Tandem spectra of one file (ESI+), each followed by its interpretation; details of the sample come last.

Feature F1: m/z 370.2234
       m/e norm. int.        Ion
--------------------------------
   67.0547         18    C5H7+
   79.0546         15    C6H7+
   81.0702         30    C6H9+
   84.0447         50  C4H6NO+
   93.0700         32    C7H9+
   95.0856         21   C7H11+
  102.0552         47 C4H8NO2+
  107.0857         23   C8H11+
  121.1014         21   C9H13+
  130.0501        100 C5H8NO3+
  148.0607         92 C5H10NO4+
  163.1487         24
  187.1482         14  C14H19+
  205.1592         26 C14H21O+
Best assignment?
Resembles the [M+H]+ spectrum of 3-hydroxytetradecanoyl glutamic acid (CCCCCCCCCCCC(O)CC(=O)NC(CCC(=O)O)C(=O)O, m/z 374.2537); the precursor differs by -H4. That gives C19H31NO6 ([M+H]+). The scaffold is a hypothesis. Retention 4.4 min.

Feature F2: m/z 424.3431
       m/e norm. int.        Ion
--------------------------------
   60.0813         14  C3H10N+
   69.0703         10    C5H9+
   81.0702          4    C6H9+
   83.0859          6   C6H11+
   85.0287        100  C4H5O2+
   95.0855          4   C7H11+
   97.1012          4
  144.1020          4 C7H14NO2+
  224.0291          4
  424.3426         56 precursor
Best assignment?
The ion is C25H46NO4+. Likely class: Fatty Acyls. Confidence 1.00. Retention 5.2 min.

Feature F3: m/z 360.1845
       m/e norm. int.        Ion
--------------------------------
   69.0703         15    C5H9+
   76.0219         24  C2H6NS+
   81.0701         19    C6H9+
   84.0446         24  C4H6NO+
   88.0395         12 C3H6NO2+
   95.0857         28   C7H11+
  118.0322         35 C4H8NOS+
  122.0271         35 C3H8NO2S+
  130.0501        100 C5H8NO3+
  146.0272         32 C5H8NO2S+
  161.1329         18  C12H17+
  164.0378         20 C5H10NO3S+
  172.0973         14 C8H14NO3+
  179.1433         43 C12H19O+
What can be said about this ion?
The ion is C17H30NO5S+. Likely class: Carboxylic acids and derivatives. Confidence 0.99. Retention 4.5 min.

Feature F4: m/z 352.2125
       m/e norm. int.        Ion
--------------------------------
   79.0546         25    C6H7+
   81.0702         14    C6H9+
   84.0447         41  C4H6NO+
   93.0701         29    C7H9+
   95.0857         16   C7H11+
  102.0551         33 C4H8NO2+
  107.0857         27   C8H11+
  121.1014         60   C9H13+
  130.0502         75 C5H8NO3+
  131.0859         14  C10H11+
  145.1015         17  C11H13+
  148.0607        100 C5H10NO4+
  187.1484         30  C14H19+
  205.1591         31 C14H21O+
Annotation?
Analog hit: FA 16:3 amide of glutamic acid | [M+H]+ | delta -28.0313 | -C2H4. Formula C19H29NO5, [M+H]+. Probably C2H4 fewer (chain two carbons shorter); the site is not known. Retention 4.6 min.

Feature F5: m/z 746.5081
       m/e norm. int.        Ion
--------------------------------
   57.0341         12   C3H5O+
   57.0704         10    C4H9+
   59.0497        100   C3H7O+
   81.0702         23    C6H9+
   87.0443         11  C4H7O2+
   89.0597         10
   95.0858         20   C7H11+
  117.0914         21 C6H13O2+
  120.9662         79
  164.0085         54 C2H8NNaO4P+
  184.0738         30
  463.2221         13 C23H37NaO6P+
  605.4883         13 C39H66NaO3+
  703.4653         27 C39H69NaO7P+ (C2H5N lost)
What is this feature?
The ion is C41H74NNaO7P+. Likely class: Glycerophospholipids. Confidence 0.90. Retention 6.2 min.

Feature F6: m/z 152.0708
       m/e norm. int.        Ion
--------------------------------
   87.0043         13
   88.0044         56
   89.0021         14
   93.0701         12 C7H9+ (CHNO2 lost)
   97.0097         45
   98.0074          9
  107.0494         11 C7H7O+ (CH3NO lost)
  110.0602        100 C6H8NO+ (C2H2O lost)
  111.0204         15
  115.9642         12
  123.0806          9
  133.9748          8
  134.0602         28 C8H8NO+ (H2O lost)
  152.0708         73 precursor
Identity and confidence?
Best structure, with high confidence: Acetaminophen, CC(=O)Nc1ccc(O)cc1 (C8H9NO2, [M+H]+). Confidence 0.91. Retention 5.1 min.
Ranked candidates for C8H9NO2 [M+H]+: 91% Acetaminophen, CC(=O)Nc1ccc(O)cc1 | 9% not listed

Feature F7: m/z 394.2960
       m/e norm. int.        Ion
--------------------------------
   60.0813         20  C3H10N+
   67.0547         14    C5H7+
   69.0701          3
   81.0702         16    C6H9+
   85.0287        100  C4H5O2+
   86.0320          4
   93.0700          4    C7H9+
   95.0858         16   C7H11+
  109.1014         12   C8H13+
  121.1018          5   C9H13+
  123.1171          5   C9H15+
  135.1171          3
  144.1020          5 C7H14NO2+
  394.2960         68 precursor
Annotation?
[M+H]+ of CAR 16:3, C23H39NO4 (rule-based lipid annotation). The chain is known only by its carbons and double bonds. Retention 4.9 min.

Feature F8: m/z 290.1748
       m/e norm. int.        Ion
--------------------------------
   55.0549         15    C4H7+
   67.0547          4    C5H7+
   69.0703          6    C5H9+
   81.0703          8    C6H9+
   83.0859          7
   95.0857          6
   97.1014         16   C7H13+
  107.0856          4   C8H11+
  120.0810        100  C8H10N+
  125.0965          6  C8H13O+
  166.0866         82 C9H12NO2+
  242.2483          7
  244.1700          4 C16H22NO+ (CH2O2 lost)
  290.1756         12 precursor
Annotation?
Level 3: C17H23NO3 | [M+H]+ | FA 8:1 amide of phenylalanine or isomer. Double-bond position and branching are not determined. Compound class: N-acyl amide. Retention 4.4 min.

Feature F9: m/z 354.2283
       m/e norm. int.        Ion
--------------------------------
   67.0547         23    C5H7+
   81.0702         27    C6H9+
   84.0447         34  C4H6NO+
   95.0857         14   C7H11+
  102.0551         30 C4H8NO2+
  107.0857         12   C8H11+
  109.1014         14   C8H13+
  119.0857         12   C9H11+
  123.1170         15   C9H15+
  130.0501         75 C5H8NO3+
  133.1014         13  C10H13+
  148.0607        100 C5H10NO4+
  189.1640         19  C14H21+
  354.2273          9 precursor
Which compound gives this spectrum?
Level 3: related to the [M+H-H2O]+ ion of 3-hydroxylauroyl glutamic acid, CCCCCCCCCC(O)CC(=O)NC(CCC(=O)O)C(=O)O, with +C2H2 (+26.0157 Da). Ion formula C19H32NO5+. Suggests C2H2 more (two carbons and a double bond). Treat the relationship as a lead only. Retention 4.9 min.

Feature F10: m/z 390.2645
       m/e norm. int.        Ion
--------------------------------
   60.0813         26  C3H10N+
   67.0547          9    C5H7+
   79.0545          8    C6H7+
   85.0287         93  C4H5O2+
   91.0544         12    C7H7+
  105.0701          8    C8H9+
  109.1014          7   C8H13+
  117.0701         14    C9H9+
  131.0857         14  C10H11+
  144.1021          7 C7H14NO2+
  145.1013          8  C11H13+
  149.0236          8  C8H5O3+
  187.1484         11  C14H19+
  390.2646        100 precursor
Annotation?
The ion is C23H36NO4+. Likely class: Fatty Acyls. Confidence 0.99. Retention 4.5 min.

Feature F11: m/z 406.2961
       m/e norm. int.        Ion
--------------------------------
   60.0813         17  C3H10N+
   69.0704          8    C5H9+
   81.0701          8    C6H9+
   85.0286         73  C4H5O2+
   91.0543         18    C7H7+
   93.0702          8    C7H9+
   95.0857          7   C7H11+
  105.0701         16    C8H9+
  119.0857         17   C9H11+
  133.1016         10  C10H13+
  147.1169          8  C11H15+
  189.1643         27  C14H21+
  217.1955          9  C16H25+
  406.2961        100 precursor
Best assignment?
CAR 17:4, C24H39NO4, [M+H]+; acylcarnitine by its class-specific fragments. The chain is known only by its carbons and double bonds. Retention 4.9 min.

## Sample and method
Organism or sample type: Homo sapiens
Mass spectrometer: Q Exactive
Study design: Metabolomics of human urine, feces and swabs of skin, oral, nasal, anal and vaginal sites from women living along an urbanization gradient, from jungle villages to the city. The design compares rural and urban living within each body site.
Material: urine
Method: C18 positive ESI, Q Exactive
Extract: methanol
Clinical group: healthy
Study: Amerindians UrbanizationGradient
Tags: feces, urine, skin, urban
MassIVE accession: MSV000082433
